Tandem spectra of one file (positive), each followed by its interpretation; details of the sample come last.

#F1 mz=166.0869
- abundant: 84.9595, 120.0804 [C8H10N+]
- less abundant: 95.0462, 98.9736, 103.0543 [C8H7+], 106.0539, 108.0492, 116.9677, 121.0612, 121.0834, 125.9844, 145.0599
- low abundance: 79.0554, 83.0579, 100.0407, 102.9713, 105.0422, 105.0691 [C8H9+], 112.0303, 118.9404, 119.0516, 125.0831, 151.0631, 155.0386
Identity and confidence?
Likely formula C9H11NO2 ([M+H]+, ion C9H12NO2+). RT 123 s.
Ranked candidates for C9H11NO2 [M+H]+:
Atrolactamide, CC(O)(C(N)=O)c1ccccc1 (0.12)
Phenylalanine, NC(Cc1ccccc1)C(=O)O (0.03)
not listed (0.85)

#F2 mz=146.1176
- abundant: 86.0967 [C5H12N+]
- less abundant: 84.0448 [C4H6NO+], 84.9596, 87.0939, 88.0385 [C3H6NO2+], 100.0221, 128.0527, 146.1178 [C7H16NO2+ precursor]
- low abundance: 90.9484, 95.0150, 103.0546, 110.9418, 114.9636, 118.0644, 121.9658, 122.0176, 125.0000, 128.9527, 130.0848
Which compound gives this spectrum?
The ion is C7H16NO2+. RT 135 s.

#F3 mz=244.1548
- abundant: 84.0810 [C5H10N+], 85.0284 [C4H5O2+]
- less abundant: 83.0490 [C5H7O+], 86.0958 [C5H12N+], 244.1550 [C12H22NO4+ precursor]
- low abundance: 84.0442 [C4H6NO+], 85.0847, 93.0674, 95.0106, 101.0596, 102.1098, 103.0387, 103.0942, 110.0707, 115.0567, 129.1030, 130.0880, 144.1014 [C7H14NO2+], 155.0799, 166.8546, 185.0807 [C9H13O4+], 187.0973, 197.1288, 204.1374, 209.1285, 214.1566, 218.1357, 221.1312
Best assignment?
acylcarnitine; CAR 5:1; C12H21NO4; [M+H]+. RT 141 s.

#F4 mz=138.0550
- abundant: 138.0549 [C7H8NO2+ precursor]
- less abundant: 78.0336 [C5H4N+], 79.0410 [C5H5N+•], 96.0443 [C5H6NO+], 108.0434 [C6H6NO+]
- low abundance: 80.0508, 92.0488 [C6H6N+], 93.0564, 97.0490, 106.0291 [C6H4NO+], 109.0533, 110.0596 [C6H8NO+], 111.0312, 124.0393 [C6H6NO2+], 136.0416
Best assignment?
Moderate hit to Methyl nicotinate, COC(=O)c1cccnc1; C7H7NO2 as [M+H]+. The formula is firmer than the structure. RT 143 s.

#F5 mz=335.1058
- abundant: 81.0447 [C4H5N2+], 91.0532 [C7H7+], 128.0524 [C6H10NS+], 159.0922 [C10H11N2+], 289.1006 [C15H17N2O2S+], 335.1041 [C16H19N2O4S+ precursor]
- less abundant: 84.0807, 92.0574, 99.0254, 113.0305, 114.0372 [C5H8NS+], 120.0805, 126.0378, 176.0677, 190.0559, 243.0943, 290.1011
- low abundance: 86.0959, 87.0247, 110.0708, 112.0193, 116.0485, 127.0420, 130.0658, 160.0942, 162.0359, 173.0513, 191.0646
What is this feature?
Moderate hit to Penicillin G, CC1(C)SC2C(NC(=O)Cc3ccccc3)C(=O)N2C1C(=O)O; C16H18N2O4S as [M+H]+. The formula is firmer than the structure. RT 146 s.

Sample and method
Sample origin: Mus musculus
Mass spectrometer: maXis
Preparation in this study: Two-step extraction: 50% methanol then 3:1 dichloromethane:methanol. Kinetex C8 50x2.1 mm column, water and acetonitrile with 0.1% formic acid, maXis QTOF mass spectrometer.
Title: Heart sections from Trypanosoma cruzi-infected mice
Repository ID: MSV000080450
